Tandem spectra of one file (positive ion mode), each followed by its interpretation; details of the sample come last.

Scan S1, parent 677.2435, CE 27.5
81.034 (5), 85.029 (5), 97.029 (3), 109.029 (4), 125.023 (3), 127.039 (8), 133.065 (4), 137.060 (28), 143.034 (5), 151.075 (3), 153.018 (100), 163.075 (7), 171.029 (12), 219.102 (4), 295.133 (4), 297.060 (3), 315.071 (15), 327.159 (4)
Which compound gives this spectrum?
Ion formula C33H41O15+; adduct and structure open. Class: Lignan glycosides.
Peak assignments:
81.034 C5H5O+
85.029 C4H5O2+
109.029 C6H5O2+
127.039 C6H7O3+
133.065 C9H9O+
137.060 C8H9O2+
143.034 C6H7O4+
153.018 C7H5O4+
163.075 C10H11O2+
171.029 C7H7O5+
315.071 C13H15O9+
327.159 C20H23O4+

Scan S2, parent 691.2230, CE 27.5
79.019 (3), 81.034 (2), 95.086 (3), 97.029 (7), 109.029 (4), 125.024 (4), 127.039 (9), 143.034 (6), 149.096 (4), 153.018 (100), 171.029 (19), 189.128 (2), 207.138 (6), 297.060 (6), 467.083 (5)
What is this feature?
Ion formula probably C33H39O16+.
Peak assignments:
97.029 C5H5O2+
127.039 C6H7O3+
143.034 C6H7O4+
149.096 C10H13O+
153.018 C7H5O4+
171.029 C7H7O5+
207.138 C13H19O2+
297.060 C13H13O8+
467.083 C20H19O13+

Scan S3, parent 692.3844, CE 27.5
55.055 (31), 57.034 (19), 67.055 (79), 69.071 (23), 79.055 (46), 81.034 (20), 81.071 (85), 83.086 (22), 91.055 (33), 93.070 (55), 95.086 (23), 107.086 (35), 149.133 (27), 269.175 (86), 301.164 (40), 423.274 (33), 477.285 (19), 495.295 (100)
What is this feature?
Ion C33H58NO14+, likely [M+NH4]+ of C33H54O14; structure open.
Peak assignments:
55.055 C4H7+
57.034 C3H5O+
67.055 C5H7+
69.071 C5H9+
79.055 C6H7+
81.034 C5H5O+
81.071 C6H9+
83.086 C6H11+
91.055 C7H7+
93.070 C7H9+
95.086 C7H11+
107.086 C8H11+
149.133 C11H17+
269.175 C15H25O4+
301.164 C15H25O6+
423.274 C24H39O6+
495.295 C27H43O8+

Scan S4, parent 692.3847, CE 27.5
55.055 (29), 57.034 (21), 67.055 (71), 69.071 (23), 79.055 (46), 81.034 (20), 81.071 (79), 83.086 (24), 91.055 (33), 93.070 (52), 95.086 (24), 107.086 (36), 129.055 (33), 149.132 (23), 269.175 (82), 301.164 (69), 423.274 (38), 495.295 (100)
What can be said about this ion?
Ion C33H58NO14+, likely [M+NH4]+ of C33H54O14; structure open.
Peak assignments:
55.055 C4H7+
57.034 C3H5O+
67.055 C5H7+
69.071 C5H9+
79.055 C6H7+
81.034 C5H5O+
81.071 C6H9+
83.086 C6H11+
91.055 C7H7+
93.070 C7H9+
95.086 C7H11+
107.086 C8H11+
129.055 C6H9O3+
149.132 C11H17+
269.175 C15H25O4+
301.164 C15H25O6+
423.274 C24H39O6+
495.295 C27H43O8+

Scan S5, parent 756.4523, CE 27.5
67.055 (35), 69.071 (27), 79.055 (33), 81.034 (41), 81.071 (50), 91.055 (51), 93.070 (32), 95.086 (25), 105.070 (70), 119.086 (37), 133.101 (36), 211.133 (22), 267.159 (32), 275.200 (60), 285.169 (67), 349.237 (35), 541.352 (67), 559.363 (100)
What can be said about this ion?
Ion C39H66NO13+, likely [M+NH4]+ of C39H62O13; structure open.
Peak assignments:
67.055 C5H7+
69.071 C5H9+
79.055 C6H7+
81.034 C5H5O+
81.071 C6H9+
91.055 C7H7+
93.070 C7H9+
95.086 C7H11+
105.070 C8H9+
119.086 C9H11+
133.101 C10H13+
211.133 C12H19O3+
267.159 C15H23O4+
275.200 C18H27O2+
285.169 C15H25O5+
349.237 C21H33O4+
559.363 C33H51O7+

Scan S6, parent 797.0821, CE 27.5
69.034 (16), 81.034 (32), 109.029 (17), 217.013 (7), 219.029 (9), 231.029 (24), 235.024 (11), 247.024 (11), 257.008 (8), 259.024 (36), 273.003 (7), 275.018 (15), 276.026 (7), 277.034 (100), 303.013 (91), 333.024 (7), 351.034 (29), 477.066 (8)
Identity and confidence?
Ion C35H25O22+, likely [M+H]+ of C35H24O22; structure open. Class: Tannins.
Peak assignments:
69.034 C4H5O+
81.034 C5H5O+
109.029 C6H5O2+
219.029 C11H7O5+
231.029 C12H7O5+
235.024 C11H7O6+
247.024 C12H7O6+
259.024 C13H7O6+
275.018 C13H7O7+
277.034 C13H9O7+
333.024 C15H9O9+
351.034 C15H11O10+
477.066 C21H17O13+

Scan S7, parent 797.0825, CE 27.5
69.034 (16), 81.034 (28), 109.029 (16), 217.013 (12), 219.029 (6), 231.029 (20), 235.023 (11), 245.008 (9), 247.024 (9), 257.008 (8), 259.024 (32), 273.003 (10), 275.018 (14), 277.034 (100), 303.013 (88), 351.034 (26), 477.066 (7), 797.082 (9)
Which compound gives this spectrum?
Ion formula C35H25O22+; adduct and structure open. Class: Tannins.
Peak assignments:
69.034 C4H5O+
81.034 C5H5O+
109.029 C6H5O2+
219.029 C11H7O5+
231.029 C12H7O5+
235.023 C11H7O6+
247.024 C12H7O6+
259.024 C13H7O6+
275.018 C13H7O7+
277.034 C13H9O7+
351.034 C15H11O10+
477.066 C21H17O13+
797.082 C35H25O22+ precursor

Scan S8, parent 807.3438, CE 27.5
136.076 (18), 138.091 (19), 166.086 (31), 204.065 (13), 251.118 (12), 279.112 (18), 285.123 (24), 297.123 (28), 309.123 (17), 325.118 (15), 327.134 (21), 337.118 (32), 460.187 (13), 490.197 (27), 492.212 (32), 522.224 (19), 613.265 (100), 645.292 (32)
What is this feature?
Ion C41H51N4O13+, likely [M+H]+ of C41H50N4O13; structure open.
Peak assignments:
136.076 C8H10NO+
138.091 C8H12NO+
166.086 C9H12NO2+
204.065 C11H10NO3+
251.118 C16H15N2O+
279.112 C17H15N2O2+
285.123 C16H17N2O3+
297.123 C17H17N2O3+
309.123 C18H17N2O3+
325.118 C18H17N2O4+
327.134 C18H19N2O4+
337.118 C19H17N2O4+
460.187 C26H26N3O5+
490.197 C27H28N3O6+
492.212 C27H30N3O6+
522.224 C28H32N3O7+
645.292 C35H41N4O8+
Candidates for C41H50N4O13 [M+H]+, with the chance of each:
47% C=CC1=C(C)C(Cc2[nH]c(C3c4[nH]c(Cc5[nH]c(C=O)c(C)c5CCOC5OC(CO)C(O)C(O)C5O)c(C)c4C(=O)C3C(=O)OC)c(CCC(=O)O)c2C)NC1=O
53% none of these

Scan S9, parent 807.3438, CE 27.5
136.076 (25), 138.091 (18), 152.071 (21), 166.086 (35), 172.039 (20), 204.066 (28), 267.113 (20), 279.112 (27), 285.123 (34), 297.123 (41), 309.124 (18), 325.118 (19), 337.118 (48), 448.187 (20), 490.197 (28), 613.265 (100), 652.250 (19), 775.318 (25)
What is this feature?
Ion C41H51N4O13+, likely [M+H]+ of C41H50N4O13; structure open.
Peak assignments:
136.076 C8H10NO+
138.091 C8H12NO+
152.071 C8H10NO2+
166.086 C9H12NO2+
172.039 C10H6NO2+
204.066 C11H10NO3+
267.113 C16H15N2O2+
279.112 C17H15N2O2+
285.123 C16H17N2O3+
297.123 C17H17N2O3+
309.124 C18H17N2O3+
325.118 C18H17N2O4+
337.118 C19H17N2O4+
448.187 C25H26N3O5+
490.197 C27H28N3O6+
652.250 C33H38N3O11+
775.318 C40H47N4O12+
Candidates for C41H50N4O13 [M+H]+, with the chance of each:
47% C=CC1=C(C)C(Cc2[nH]c(C3c4[nH]c(Cc5[nH]c(C=O)c(C)c5CCOC5OC(CO)C(O)C(O)C5O)c(C)c4C(=O)C3C(=O)OC)c(CCC(=O)O)c2C)NC1=O
53% none of these

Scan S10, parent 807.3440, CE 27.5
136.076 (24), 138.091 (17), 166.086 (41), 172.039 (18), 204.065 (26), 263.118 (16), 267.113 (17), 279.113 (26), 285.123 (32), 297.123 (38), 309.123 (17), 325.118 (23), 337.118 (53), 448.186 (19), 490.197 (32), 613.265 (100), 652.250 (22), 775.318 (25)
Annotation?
Ion C41H51N4O13+, likely [M+H]+ of C41H50N4O13; structure open. Class: Tetrapyrroles and derivatives.
Peak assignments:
136.076 C8H10NO+
138.091 C8H12NO+
166.086 C9H12NO2+
172.039 C10H6NO2+
204.065 C11H10NO3+
263.118 C17H15N2O+
267.113 C16H15N2O2+
279.113 C17H15N2O2+
285.123 C16H17N2O3+
297.123 C17H17N2O3+
309.123 C18H17N2O3+
325.118 C18H17N2O4+
337.118 C19H17N2O4+
448.186 C25H26N3O5+
490.197 C27H28N3O6+
652.250 C33H38N3O11+
775.318 C40H47N4O12+
Candidates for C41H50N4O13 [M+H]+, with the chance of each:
47% C=CC1=C(C)C(Cc2[nH]c(C3c4[nH]c(Cc5[nH]c(C=O)c(C)c5CCOC5OC(CO)C(O)C(O)C5O)c(C)c4C(=O)C3C(=O)OC)c(CCC(=O)O)c2C)NC1=O
53% none of these

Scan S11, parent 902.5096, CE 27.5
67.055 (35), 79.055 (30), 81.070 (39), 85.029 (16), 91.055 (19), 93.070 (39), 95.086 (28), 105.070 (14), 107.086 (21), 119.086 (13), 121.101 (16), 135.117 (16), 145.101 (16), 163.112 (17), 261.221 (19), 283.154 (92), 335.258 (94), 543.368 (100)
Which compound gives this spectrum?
Ion C45H76NO17+, likely [M+NH4]+ of C45H72O17; structure open.
Peak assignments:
67.055 C5H7+
79.055 C6H7+
81.070 C6H9+
85.029 C4H5O2+
91.055 C7H7+
93.070 C7H9+
95.086 C7H11+
105.070 C8H9+
107.086 C8H11+
119.086 C9H11+
121.101 C9H13+
135.117 C10H15+
145.101 C11H13+
163.112 C11H15O+
261.221 C18H29O+
283.154 C15H23O5+
335.258 C21H35O3+
543.368 C33H51O6+

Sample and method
Organism listed for the study: Vernicia fordii
Mass spectrometer: Q Exactive
Data set: Reference metabolome of Vernicia fordii, several tissues, redundant spectra removed
